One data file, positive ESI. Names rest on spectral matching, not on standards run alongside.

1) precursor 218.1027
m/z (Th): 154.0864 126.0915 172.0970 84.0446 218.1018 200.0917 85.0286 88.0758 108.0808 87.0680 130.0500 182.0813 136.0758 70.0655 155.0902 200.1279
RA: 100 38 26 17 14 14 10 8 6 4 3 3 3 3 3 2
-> Ion C9H16NO5+, likely [M+H]+ of C9H15NO5; structure open. Likely class: Carboxylic acids and derivatives. Elutes at 1.6 min.
Assigned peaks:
- 84.0446: C4H6NO+
- 85.0286: C4H5O2+
- 88.0758: C4H10NO+
- 108.0808: C7H10N+
- 126.0915: C7H12NO+ (loss of C2H4O4)
- 154.0864: C8H12NO2+ (loss of CH2O2 + H2O)
- 172.0970: C8H14NO3+ (loss of CH2O2)
- 200.0917: C9H14NO4+ (loss of H2O)
- 218.1018: precursor
Ranked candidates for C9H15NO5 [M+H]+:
- 18% CC(=O)C(C)NC(CCC(=O)O)C(=O)O (in silico)
- 82% something else

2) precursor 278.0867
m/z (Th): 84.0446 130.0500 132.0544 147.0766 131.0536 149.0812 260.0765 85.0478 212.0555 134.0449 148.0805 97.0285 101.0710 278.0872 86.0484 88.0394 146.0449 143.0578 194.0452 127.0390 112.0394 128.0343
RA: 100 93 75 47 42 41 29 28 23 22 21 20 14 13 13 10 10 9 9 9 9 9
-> Ion formula C10H16NO8+; adduct and structure open. Elutes at 1.6 min.
Assigned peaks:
- 84.0446: C4H6NO+
- 88.0394: C3H6NO2+
- 97.0285: C5H5O2+
- 112.0394: C5H6NO2+
- 127.0390: C6H7O3+
- 128.0343: C5H6NO3+
- 130.0500: C5H8NO3+
- 134.0449: C4H8NO4+
- 146.0449: C5H8NO4+
- 149.0812: C6H13O4+
- 194.0452: C9H8NO4+ (loss of CH8O4)
- 212.0555: C9H10NO5+ (loss of CH6O3)
- 260.0765: C10H14NO7+ (loss of H2O)
- 278.0872: precursor

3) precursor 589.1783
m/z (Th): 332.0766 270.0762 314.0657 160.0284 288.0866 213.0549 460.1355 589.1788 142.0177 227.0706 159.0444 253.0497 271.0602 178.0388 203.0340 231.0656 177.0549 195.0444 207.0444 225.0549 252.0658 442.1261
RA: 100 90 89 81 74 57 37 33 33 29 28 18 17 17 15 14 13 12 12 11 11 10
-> Not annotated. Elutes at 1.6 min.

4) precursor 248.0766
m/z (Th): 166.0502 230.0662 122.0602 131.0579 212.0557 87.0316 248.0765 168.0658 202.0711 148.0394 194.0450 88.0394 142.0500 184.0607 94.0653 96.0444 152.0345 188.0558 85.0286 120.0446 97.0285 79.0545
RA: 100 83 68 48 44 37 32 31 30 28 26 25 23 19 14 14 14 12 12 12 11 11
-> Ion formula C9H14NO7+; adduct and structure open. Elutes at 1.6 min.
Assigned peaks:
- 79.0545: C6H7+
- 85.0286: C4H5O2+
- 88.0394: C3H6NO2+
- 94.0653: C6H8N+
- 96.0444: C5H6NO+
- 97.0285: C5H5O2+
- 120.0446: C7H6NO+
- 122.0602: C7H8NO+
- 142.0500: C6H8NO3+
- 148.0394: C8H6NO2+
- 152.0345: C7H6NO3+ (loss of C2H8O4)
- 166.0502: C8H8NO3+ (loss of CH6O4)
- 168.0658: C8H10NO3+ (loss of CH4O4)
- 184.0607: C8H10NO4+ (loss of CH2O2 + H2O)
- 188.0558: C7H10NO5+ (loss of C2H4O2)
- 194.0450: C9H8NO4+ (loss of 3 H2O)
- 202.0711: C8H12NO5+ (loss of CH2O2)
- 212.0557: C9H10NO5+ (loss of 2 H2O)
- 230.0662: C9H12NO6+ (loss of H2O)
- 248.0765: precursor

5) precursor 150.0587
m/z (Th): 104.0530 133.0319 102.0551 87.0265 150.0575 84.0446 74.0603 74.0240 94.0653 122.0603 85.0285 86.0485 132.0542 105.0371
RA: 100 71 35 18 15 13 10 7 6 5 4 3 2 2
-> [M+H]+ of Methionine (C5H11NO2S); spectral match. CSCCC(N)C(=O)O. Class: Organic acids and derivatives > Carboxylic acids and derivatives. Elutes at 1.6 min.
Assigned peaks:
- 74.0240: C2H4NO2+ (loss of C3H8S)
- 74.0603: C3H8NO+ (loss of C2H4OS)
- 84.0446: C4H6NO+ (loss of CH6OS)
- 85.0285: C4H5O2+ (loss of CH7NS)
- 87.0265: C4H7S+ (loss of CH5NO2)
- 102.0551: C4H8NO2+ (loss of CH4S)
- 104.0530: C4H10NS+ (loss of CH2O2)
- 105.0371: C4H9OS+ (loss of CH3NO)
- 133.0319: C5H9O2S+ (loss of NH3)
- 150.0575: precursor

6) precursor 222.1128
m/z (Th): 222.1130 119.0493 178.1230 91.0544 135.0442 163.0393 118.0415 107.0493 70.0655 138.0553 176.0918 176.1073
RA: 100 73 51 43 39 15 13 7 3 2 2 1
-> Ion formula C12H16NO3+; adduct and structure open. Elutes at 1.6 min.
Assigned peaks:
- 91.0544: C7H7+
- 107.0493: C7H7O+
- 118.0415: C8H6O+•
- 119.0493: C8H7O+
- 135.0442: C8H7O2+ (loss of C4H9NO)
- 163.0393: C9H7O3+ (loss of C3H9N)
- 178.1230: C11H16NO+ (loss of CO2)
- 222.1130: precursor

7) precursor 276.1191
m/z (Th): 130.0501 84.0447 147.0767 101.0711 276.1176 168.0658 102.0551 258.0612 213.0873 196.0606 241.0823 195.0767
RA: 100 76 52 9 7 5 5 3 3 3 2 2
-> Putatively gamma-Glutamylglutamine (C10H17N3O6, [M+H]+): NC(=O)CCC(NC(=O)CCC(N)C(=O)O)C(=O)O The spectrum does not separate it from Glu-Gln (NC(=O)CCC(NC(=O)C(N)CCC(=O)O)C(=O)O). Belongs to Organic acids and derivatives > Carboxylic acids and derivatives. Elutes at 1.7 min.
Assigned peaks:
- 84.0447: C4H6NO+
- 101.0711: C4H9N2O+
- 102.0551: C4H8NO2+
- 130.0501: C5H8NO3+
- 147.0767: C5H11N2O3+
- 168.0658: C8H10NO3+
- 195.0767: C9H11N2O3+ (loss of CH7NO3)
- 196.0606: C9H10NO4+ (loss of CH8N2O2)
- 213.0873: C9H13N2O4+ (loss of CH5NO2)
- 241.0823: C10H13N2O5+ (loss of H2O + NH3)
- 276.1176: precursor

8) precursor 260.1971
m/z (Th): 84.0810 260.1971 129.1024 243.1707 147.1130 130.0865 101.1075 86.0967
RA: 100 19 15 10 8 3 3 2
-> C12H25N3O3, seen as [M+H]+. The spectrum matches H-Lys-Leu-OH, CC(C)CC(NC(=O)C(N)CCCCN)C(=O)O (MSI level 2). Stereochemistry is not determined. Belongs to Carboxylic acids and derivatives. Elutes at 1.7 min.
Assigned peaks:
- 84.0810: C5H10N+
- 86.0967: C5H12N+
- 101.1075: C5H13N2+
- 129.1024: C6H13N2O+
- 130.0865: C6H12NO2+
- 147.1130: C6H15N2O2+
- 243.1707: C12H23N2O3+ (loss of NH3)
- 260.1971: precursor

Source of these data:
Organism: Solanum lycopersicum
Instrument: Q Exactive
Method: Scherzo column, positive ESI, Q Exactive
Material: Skin
Extract: methanol-water (1:1)
Dataset: Tomato Endophyte Positive Mode
MassIVE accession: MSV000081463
